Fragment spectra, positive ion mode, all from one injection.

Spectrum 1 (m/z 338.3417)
[57.0700,711] (C4H9+) / [69.0689,618] (C5H9+) / [71.0865,504] (C5H11+) / [81.0688,505] / [85.0641,363] (C5H9O+) / [85.1004,447] (C6H13+) / [86.0614,429] / [97.1012,373] (C7H13+) / [107.0833,377] / [109.1003,999] (C8H13+) / [121.0995,365] / [125.0947,412] / [135.1160,629] (C10H15+) / [139.1119,287] (C9H15O+)
ID: Ion formula C22H44NO+; adduct and structure open. Estimated probability 0.99. It comes off at 8.9 min.

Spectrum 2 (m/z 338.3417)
[55.0540,975] (C4H7+) / [57.0694,999] (C4H9+) / [69.0706,846] (C5H9+) / [80.0488,109] (C5H6N+) / [84.0244,192] / [86.0969,141] (C5H12N+) / [95.0858,175] (C7H11+) / [99.0784,209] / [108.0782,106] / [113.0810,190] / [168.0804,133] / [174.1027,205] / [198.1121,208] / [281.1266,119]
ID: Ion formula C22H44NO+; adduct and structure open. Estimated probability 0.99. It comes off at 8.9 min.

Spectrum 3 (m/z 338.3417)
[55.0545,999] (C4H7+) / [56.0575,320] / [57.0705,441] (C4H9+) / [65.0382,112] (C5H5+) / [67.0545,310] (C5H7+) / [72.0454,117] / [81.0697,222] (C6H9+) / [91.0543,125] (C7H7+) / [96.9571,115] / [123.0894,173] / [157.0745,335] / [184.0821,73] / [230.1007,91] / [277.1238,82]
ID: Ion formula C22H44NO+; adduct and structure open. Estimated probability 0.97. It comes off at 8.9 min.

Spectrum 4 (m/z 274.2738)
[57.0706,180] (C4H9+) / [58.0658,164] (C3H8N+) / [70.0651,239] (C4H8N+) / [88.0765,70] (C4H10NO+) / [102.0926,38] / [106.0856,55] (C4H12NO2+) / [175.1116,131] / [176.1078,113] / [215.1278,80] / [231.2513,52] / [233.1033,36] / [239.1798,48] / [256.2625,203] (C16H34NO+ loss of H2O) / [274.2733,999] (C16H36NO2+ precursor)
ID: C16H36NO2+; most likely C16H35NO2 as [M+H]+. No structure assigned. Estimated probability 0.93. It comes off at 9.1 min.
Ranked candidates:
  Lauryldiethanolamine, CCCCCCCCCCCCN(CCO)CCO as [M+H]+, p=0.44
  Palmitic acid, CCCCCCCCCCCCCCCC(=O)O as [M+NH4]+, p=0.09
  not listed, p=0.47

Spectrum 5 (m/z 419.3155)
[52.9988,38] / [55.0549,58] / [57.0699,819] (C4H9+) / [58.0762,61] / [65.0387,286] (C5H5+) / [67.0528,42] / [71.0854,398] (C5H11+) / [85.1005,54] / [93.0330,183] (C6H5O+) / [121.0284,291] (C7H5O2+) / [149.0226,999] (C8H5O3+) / [150.0267,81] / [152.0631,45] / [185.0397,55]
ID: Diisononyl phthalate, C26H42O4, [M+H]+, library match (level 2). SMILES C(CCCOC(=O)c1ccccc1C(=O)OCCCCCCC(C)C)CCC(C)C No standard was run, so an isomer is possible. Compound class: Benzene and substituted derivatives. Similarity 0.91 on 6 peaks. It comes off at 9.5 min.

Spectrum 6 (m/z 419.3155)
[57.0699,448] (C4H9+) / [58.0738,21] / [65.0393,20] / [71.0854,332] (C5H11+) / [72.0904,31] / [85.1015,85] (C6H13+) / [93.0324,46] (C6H5O+) / [121.0277,83] (C7H5O2+) / [149.0230,999] (C8H5O3+) / [150.0254,90]
ID: Neutral formula C26H42O4 ([M+H]+); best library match Diisononyl phthalate, SMILES CC(C)CCCCCCOC(=O)c1ccccc1C(=O)OCCCCCCC(C)C. No standard was run, so an isomer is possible. Compound class: Benzenoids > Benzene and substituted derivatives. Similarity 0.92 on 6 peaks. It comes off at 9.9 min.

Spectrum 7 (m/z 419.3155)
[57.0699,347] (C4H9+) / [65.0394,21] / [71.0853,551] (C5H11+) / [85.1013,278] (C6H13+) / [86.1035,25] / [89.0600,28] / [149.0233,999] (C8H5O3+) / [150.0272,167]
ID: Precursor ion composition C26H43O4+; no structure assigned. It comes off at 9.9 min.

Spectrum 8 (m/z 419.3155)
[57.0702,370] (C4H9+) / [65.0369,24] / [71.0853,248] (C5H11+) / [72.0887,57] / [85.1011,87] (C6H13+) / [93.0328,41] (C6H5O+) / [121.0279,80] (C7H5O2+) / [149.0227,999] (C8H5O3+) / [150.0259,103]
ID: Neutral formula C26H42O4 ([M+H]+); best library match Diisononyl phthalate, SMILES CC(C)CCCCCCOC(=O)c1ccccc1C(=O)OCCCCCCC(C)C. Stereochemistry is not determined. Compound class: Benzene and substituted derivatives. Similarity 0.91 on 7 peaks. It comes off at 10.0 min.

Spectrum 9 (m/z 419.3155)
[57.0701,296] (C4H9+) / [58.0714,32] / [71.0857,770] (C5H11+) / [72.0893,27] / [85.1010,502] (C6H13+) / [86.1059,58] / [91.0548,25] / [127.1477,50] (C9H19+) / [149.0230,999] (C8H5O3+) / [150.0125,24] / [150.0251,41]
ID: Formula only (level 4): ion C26H43O4+; adduct uncertain. It comes off at 10.0 min.

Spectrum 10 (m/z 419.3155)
[55.0544,34] / [57.0700,725] (C4H9+) / [58.0743,38] / [65.0387,436] (C5H5+) / [66.0421,47] / [71.0848,64] (C5H11+) / [93.0336,209] (C6H5O+) / [109.0994,31] / [121.0272,420] / [121.1001,29] / [149.0224,999] (C8H5O3+) / [150.0275,74]
ID: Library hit: Diisononyl phthalate; C26H42O4; [M+H]+; CC(C)CCCCCCOC(=O)c1ccccc1C(=O)OCCCCCCC(C)C. No standard was run, so an isomer is possible. Belongs to Benzene and substituted derivatives. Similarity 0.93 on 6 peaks. It comes off at 10.0 min.

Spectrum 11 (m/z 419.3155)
[57.0698,339] (C4H9+) / [58.0732,22] / [71.0856,707] (C5H11+) / [85.1011,463] (C6H13+) / [89.0591,46] / [149.0236,999] (C8H5O3+) / [150.0267,62] / [151.0295,41] / [203.0446,23]
ID: Formula only (level 4): ion C26H43O4+; adduct uncertain. It comes off at 10.0 min.

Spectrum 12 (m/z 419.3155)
[57.0703,372] (C4H9+) / [58.0721,67] / [65.0394,325] (C5H5+) / [71.0853,32] (C5H11+) / [93.0336,351] (C6H5O+) / [121.0275,896] (C7H5O2+) / [122.0314,57] / [149.0240,999] (C8H5O3+) / [150.0300,86] / [185.0412,23] / [363.1994,27]
ID: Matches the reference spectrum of Diisononyl phthalate. Formula C26H42O4, ion [M+H]+, structure CC(C)CCCCCCOC(=O)c1ccccc1C(=O)OCCCCCCC(C)C. A positional isomer or stereoisomer could give the same spectrum. Class: Benzenoids > Benzene and substituted derivatives. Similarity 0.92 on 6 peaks. It comes off at 10.0 min.

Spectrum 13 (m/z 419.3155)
[57.0701,414] (C4H9+) / [58.0718,23] / [71.0856,715] (C5H11+) / [85.1011,304] (C6H13+) / [127.1484,66] (C9H19+) / [149.0227,999] (C8H5O3+) / [150.0259,152]
ID: Level 4: C26H43O4+. It comes off at 10.0 min.

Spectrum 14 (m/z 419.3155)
[57.0699,540] (C4H9+) / [70.0720,50] / [71.0855,341] (C5H11+) / [85.1008,159] (C6H13+) / [86.1060,21] / [97.1003,42] / [121.0279,73] (C7H5O2+) / [149.0230,999] (C8H5O3+) / [150.0261,117] / [191.1777,21] / [262.0795,30] / [331.3235,35]
ID: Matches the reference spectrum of Diisononyl phthalate. Formula C26H42O4, ion [M+H]+, structure CC(C)CCCCCCOC(=O)c1ccccc1C(=O)OCCCCCCC(C)C. Isomers are not excluded. Belongs to Benzenoids > Benzene and substituted derivatives. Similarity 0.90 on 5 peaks. It comes off at 10.0 min.

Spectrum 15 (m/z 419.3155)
[57.0699,471] (C4H9+) / [71.0853,382] (C5H11+) / [85.1007,401] (C6H13+) / [86.1034,33] / [127.1473,49] (C9H19+) / [149.0224,999] (C8H5O3+) / [150.0269,97] / [167.0322,32]
ID: Level 4: C26H42O4 | [M+H]+. It comes off at 10.1 min.

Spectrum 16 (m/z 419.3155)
[57.0696,999] (C4H9+) / [65.0388,886] (C5H5+) / [69.0699,77] / [71.0862,132] / [85.1001,58] / [93.0326,858] (C6H5O+) / [95.0846,32] / [121.0272,936] / [121.0649,129] / [122.0313,180] / [149.0227,649] (C8H5O3+) / [150.0277,312] / [186.0484,44] / [405.2488,24]
ID: [M+H]+ of Diisononyl phthalate (C26H42O4); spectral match. C(CCCCC(C)C)COC(=O)c1ccccc1C(=O)OCCCCCCC(C)C Stereochemistry is not determined. (Benzenoids / Benzene and substituted derivatives). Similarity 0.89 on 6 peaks. It comes off at 10.1 min.

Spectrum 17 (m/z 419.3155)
[55.0524,39] / [57.0698,931] (C4H9+) / [58.0736,97] / [65.0391,281] (C5H5+) / [67.0525,105] / [71.0847,136] (C5H11+) / [85.1011,45] / [93.0328,492] (C6H5O+) / [121.0280,725] (C7H5O2+) / [149.0226,999] (C8H5O3+) / [150.0247,108] / [151.0244,53] / [250.1516,26] / [306.1703,69]
ID: C26H42O4, seen as [M+H]+. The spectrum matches Diisononyl phthalate, CC(C)CCCCCCOC(=O)c1ccccc1C(=O)OCCCCCCC(C)C (MSI level 2). A positional isomer or stereoisomer could give the same spectrum. Class: Benzene and substituted derivatives. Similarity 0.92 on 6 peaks. It comes off at 10.1 min.

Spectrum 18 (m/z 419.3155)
[57.0706,577] (C4H9+) / [65.0390,190] (C5H5+) / [67.0553,50] / [93.0326,257] (C6H5O+) / [121.0290,346] (C7H5O2+) / [122.0306,81] / [149.0224,999] (C8H5O3+) / [150.0242,61] / [151.0261,61]
ID: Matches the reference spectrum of Diisononyl phthalate. Formula C26H42O4, ion [M+H]+, structure CC(C)CCCCCCOC(=O)c1ccccc1C(=O)OCCCCCCC(C)C. Stereochemistry is not determined. Belongs to Benzenoids > Benzene and substituted derivatives. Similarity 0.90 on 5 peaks. It comes off at 10.1 min.

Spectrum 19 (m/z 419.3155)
[55.0561,91] / [57.0698,711] (C4H9+) / [58.0734,80] / [65.0377,405] (C5H5+) / [71.0855,168] (C5H11+) / [72.0890,157] / [81.0684,42] / [85.0997,38] / [91.0537,126] / [93.0333,151] (C6H5O+) / [121.0274,360] (C7H5O2+) / [122.0309,129] / [149.0226,999] (C8H5O3+) / [150.0239,141]
ID: Putatively Diisononyl phthalate (C26H42O4, [M+H]+): C(=O)(OCCCCCCC(C)C)c1ccccc1C(=O)OCCCCCCC(C)C Regioisomers cannot be ruled out by MS2. Class: Benzenoids / Benzene and substituted derivatives. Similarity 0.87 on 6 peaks. It comes off at 10.2 min.

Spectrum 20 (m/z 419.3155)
[55.0549,212] / [57.0694,509] (C4H9+) / [65.0391,372] (C5H5+) / [66.0406,108] / [71.0864,448] (C5H11+) / [93.0331,690] (C6H5O+) / [93.1218,25] / [121.0283,564] (C7H5O2+) / [148.9821,101] / [149.0227,999] (C8H5O3+) / [150.0273,69] / [273.1456,69]
ID: Level 2: Diisononyl phthalate | C26H42O4 | [M+H]+ | CC(C)CCCCCCOC(=O)c1ccccc1C(=O)OCCCCCCC(C)C Isomers are not excluded. Compound class: Benzenoids > Benzene and substituted derivatives. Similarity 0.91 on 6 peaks. It comes off at 10.2 min.

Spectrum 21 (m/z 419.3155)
[55.0540,96] / [57.0699,741] (C4H9+) / [71.0856,999] (C5H11+) / [72.0875,140] / [85.1003,252] (C6H13+) / [86.1038,33] / [121.0268,57] / [127.1487,51] / [149.0225,618] (C8H5O3+) / [150.0245,176] / [151.0258,129] / [167.0343,34] / [179.1784,118] / [283.2019,37]
ID: Diisononyl phthalate, C26H42O4, [M+H]+, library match (level 2). SMILES CC(C)CCCCCCOC(=O)c1ccccc1C(=O)OCCCCCCC(C)C A positional isomer or stereoisomer could give the same spectrum. Compound class: Benzenoids / Benzene and substituted derivatives. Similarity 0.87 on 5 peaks. It comes off at 10.2 min.

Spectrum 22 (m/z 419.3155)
[57.0697,999] (C4H9+) / [65.0391,410] (C5H5+) / [80.0763,49] / [81.0680,104] / [93.0339,264] (C6H5O+) / [95.0397,43] / [121.0289,380] (C7H5O2+) / [122.0301,169] / [149.0229,411] (C8H5O3+) / [158.0966,33] / [186.0470,49]
ID: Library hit: Diisononyl phthalate; C26H42O4; [M+H]+; CC(C)CCCCCCOC(=O)c1ccccc1C(=O)OCCCCCCC(C)C. Stereochemistry is not determined. Compound class: Benzene and substituted derivatives. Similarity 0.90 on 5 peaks. It comes off at 10.3 min.

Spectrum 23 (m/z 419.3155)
[57.0702,437] (C4H9+) / [71.0859,967] (C5H11+) / [85.1010,340] (C6H13+) / [149.0230,999] (C8H5O3+) / [150.0238,124] / [167.0338,127] / [293.1738,61] (C17H25O4+) / [405.0997,56]
ID: Neutral formula C26H42O4 ([M+H]+); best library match Diisononyl phthalate, SMILES CC(C)CCCCCCOC(=O)c1ccccc1C(=O)OCCCCCCC(C)C. Stereochemistry is not determined. Compound class: Benzene and substituted derivatives. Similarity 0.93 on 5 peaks. It comes off at 10.3 min.

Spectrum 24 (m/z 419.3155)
[57.0699,493] (C4H9+) / [71.0856,666] (C5H11+) / [85.1001,98] / [92.0586,144] / [93.0315,88] / [119.0867,252] / [121.0279,310] (C7H5O2+) / [122.0306,159] / [149.0234,999] (C8H5O3+)
ID: [M+H]+, C26H42O4, CC(C)CCCCCCOC(=O)c1ccccc1C(=O)OCCCCCCC(C)C, Diisononyl phthalate [level 2] Stereochemistry is not determined. Compound class: Benzenoids > Benzene and substituted derivatives. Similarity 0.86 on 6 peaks. It comes off at 10.3 min.

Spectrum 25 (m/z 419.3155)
[57.0707,378] (C4H9+) / [65.0376,275] (C5H5+) / [77.0385,97] / [93.0341,440] (C6H5O+) / [121.0272,212] / [149.0233,999] (C8H5O3+) / [150.0230,64]
ID: Level 2: Diisononyl phthalate | C26H42O4 | [M+H]+ | CC(C)CCCCCCOC(=O)c1ccccc1C(=O)OCCCCCCC(C)C Stereochemistry is not determined. Class: Benzenoids > Benzene and substituted derivatives. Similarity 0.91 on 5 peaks. It comes off at 10.4 min.

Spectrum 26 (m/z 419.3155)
[57.0698,523] (C4H9+) / [58.0723,32] / [67.0554,112] / [71.0852,433] (C5H11+) / [85.1001,97] (C6H13+) / [119.0854,68] / [149.0227,999] (C8H5O3+) / [150.0254,80] / [201.0329,63] / [252.0459,150] / [262.0797,78]
ID: Level 2: Diisononyl phthalate | C26H42O4 | [M+H]+ | CC(C)CCCCCCOC(=O)c1ccccc1C(=O)OCCCCCCC(C)C Ambiguous: Maxacalcitol (C=C1C(=CC=C2CCCC3(C)C2CCC3C(C)OCCC(C)(C)O)CC(O)CC1O) fits too. Compound class: Benzenoids > Benzene and substituted derivatives. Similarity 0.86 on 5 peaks. It comes off at 10.4 min.

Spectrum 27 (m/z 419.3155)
[57.0696,707] (C4H9+) / [65.0371,135] / [69.0694,235] (C5H9+) / [85.1033,154] / [87.0432,531] (C4H7O2+) / [121.0280,248] (C7H5O2+) / [149.0231,999] (C8H5O3+) / [150.0272,293] / [201.0415,29] / [211.0950,196]
ID: C26H43O4+; most likely C26H42O4 as [M+H]+. No structure assigned. Likely class: Benzene and substituted derivatives. Estimated probability 0.94. It comes off at 10.4 min.
Ranked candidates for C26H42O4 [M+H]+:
  Diisononyl phthalate, CC(C)CCCCCCOC(=O)c1ccccc1C(=O)OCCCCCCC(C)C, p=0.30
  Bis(3,5,5-trimethylhexyl) phthalate, CC(CCOC(=O)c1ccccc1C(=O)OCCC(C)CC(C)(C)C)CC(C)(C)C, p=0.07
  Octyl decyl phthalate, CCCCCCCCCCOC(=O)c1ccccc1C(=O)OCCCCCCCC, p=0.05
  Dinonyl phthalate, CCCCCCCCCOC(=O)c1ccccc1C(=O)OCCCCCCCCC, p=0.04
  CC(C)CCCCCCCOC(=O)c1ccccc1C(=O)OCCCCCC(C)C, p=0.04
  not listed, p=0.50

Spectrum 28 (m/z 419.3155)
[57.0695,196] (C4H9+) / [65.0388,105] (C5H5+) / [85.1133,310] / [93.0318,434] / [94.0361,116] / [121.0280,741] (C7H5O2+) / [129.0543,328] (C6H9O3+) / [149.0228,999] (C8H5O3+) / [185.0399,109] / [211.1101,240]
ID: C26H43O4+; most likely C26H42O4 as [M+H]+. No structure assigned. Likely class: Benzene and substituted derivatives. Estimated probability 0.93. It comes off at 10.6 min.
Ranked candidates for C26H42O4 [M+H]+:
  Diisononyl phthalate, CC(C)CCCCCCOC(=O)c1ccccc1C(=O)OCCCCCCC(C)C, p=0.14
  Octyl decyl phthalate, CCCCCCCCCCOC(=O)c1ccccc1C(=O)OCCCCCCCC, p=0.10
  Dinonyl phthalate, CCCCCCCCCOC(=O)c1ccccc1C(=O)OCCCCCCCCC, p=0.04
  1-O-heptyl 2-O-undecyl benzene-1,2-dicarboxylate, CCCCCCCCCCCOC(=O)c1ccccc1C(=O)OCCCCCCC, p=0.04
  not listed, p=0.68

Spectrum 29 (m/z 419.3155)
[57.0689,361] (C4H9+) / [71.0866,313] / [93.0316,201] / [121.0280,999] (C7H5O2+) / [149.0237,362] (C8H5O3+)
ID: C26H43O4+; most likely C26H42O4 as [M+H]+. No structure assigned. Likely class: Benzene and substituted derivatives. Estimated probability 1.00. It comes off at 10.6 min.
Ranked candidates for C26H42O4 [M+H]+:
  Diisononyl phthalate, CC(C)CCCCCCOC(=O)c1ccccc1C(=O)OCCCCCCC(C)C, p=0.16
  Dinonyl phthalate, CCCCCCCCCOC(=O)c1ccccc1C(=O)OCCCCCCCCC, p=0.07
  Octyl decyl phthalate, CCCCCCCCCCOC(=O)c1ccccc1C(=O)OCCCCCCCC, p=0.07
  bis(4,6-dimethylheptyl) benzene-1,2-dicarboxylate, CC(C)CC(C)CCCOC(=O)c1ccccc1C(=O)OCCCC(C)CC(C)C, p=0.05
  CC(C)CCCCCCCOC(=O)c1ccccc1C(=O)OCCCCCC(C)C, p=0.04
  not listed, p=0.61

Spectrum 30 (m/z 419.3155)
[55.0538,534] / [57.0700,999] (C4H9+) / [65.0394,504] (C5H5+) / [65.0754,22] / [71.0850,344] (C5H11+) / [93.0314,443] / [121.0291,180] (C7H5O2+) / [122.0310,281] / [149.0248,286] / [150.0253,73]
ID: [M+H]+ of C26H42O4. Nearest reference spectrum Diisononyl phthalate, CC(C)CCCCCCOC(=O)c1ccccc1C(=O)OCCCCCCC(C)C; the fit is partial, so an isomer is as likely. (Benzenoids / Benzene and substituted derivatives). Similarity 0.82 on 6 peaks. It comes off at 10.9 min.

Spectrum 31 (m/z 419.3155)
[71.0849,999] (C5H11+) / [85.1008,487] (C6H13+) / [86.1036,517] / [148.9793,68] / [149.0213,518]
ID: C26H43O4+; most likely C26H42O4 as [M+H]+. No structure assigned. Likely class: Benzene and substituted derivatives. Estimated probability 0.92. It comes off at 11.1 min.
Ranked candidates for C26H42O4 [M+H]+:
  Maxacalcitol, C=C1C(=CC=C2CCCC3(C)C2CCC3C(C)OCCC(C)(C)O)CC(O)CC1O, p=0.32
  Diisononyl phthalate, CC(C)CCCCCCOC(=O)c1ccccc1C(=O)OCCCCCCC(C)C, p=0.06
  Bis(3,5,5-trimethylhexyl) phthalate, CC(CCOC(=O)c1ccccc1C(=O)OCCC(C)CC(C)(C)C)CC(C)(C)C, p=0.04
  not listed, p=0.58

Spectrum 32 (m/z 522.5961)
[55.0522,143] / [57.0703,999] (C4H9+) / [58.0648,932] (C3H8N+) / [59.0678,786] / [70.0648,388] / [72.0892,214] / [202.1617,286] / [297.3373,351] / [298.3465,727] (C20H44N+)
ID: Ion formula C36H76N+; adduct and structure open. Likely class: Organonitrogen compounds. Estimated probability 0.99. It comes off at 11.3 min.
Ranked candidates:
  N,N-Didodecyl-1-dodecanamine, CCCCCCCCCCCCN(CCCCCCCCCCCC)CCCCCCCCCCCC as [M+H]+, p=0.26
  hexadecyl-dimethyl-octadecylazanium, CCCCCCCCCCCCCCCCCC[N+](C)(C)CCCCCCCCCCCCCCCC as [M]+, p=0.08
  not listed, p=0.66

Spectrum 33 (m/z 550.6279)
[71.0862,81] (C5H11+) / [298.3576,33] / [299.3555,23] / [550.6285,999] (C38H80N+ precursor)
ID: Ion formula C38H80N+; adduct and structure open. Likely class: Organonitrogen compounds. Estimated probability 0.90. It comes off at 11.6 min.

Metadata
Instrument: 6545 Q-TOF LC/MS
Run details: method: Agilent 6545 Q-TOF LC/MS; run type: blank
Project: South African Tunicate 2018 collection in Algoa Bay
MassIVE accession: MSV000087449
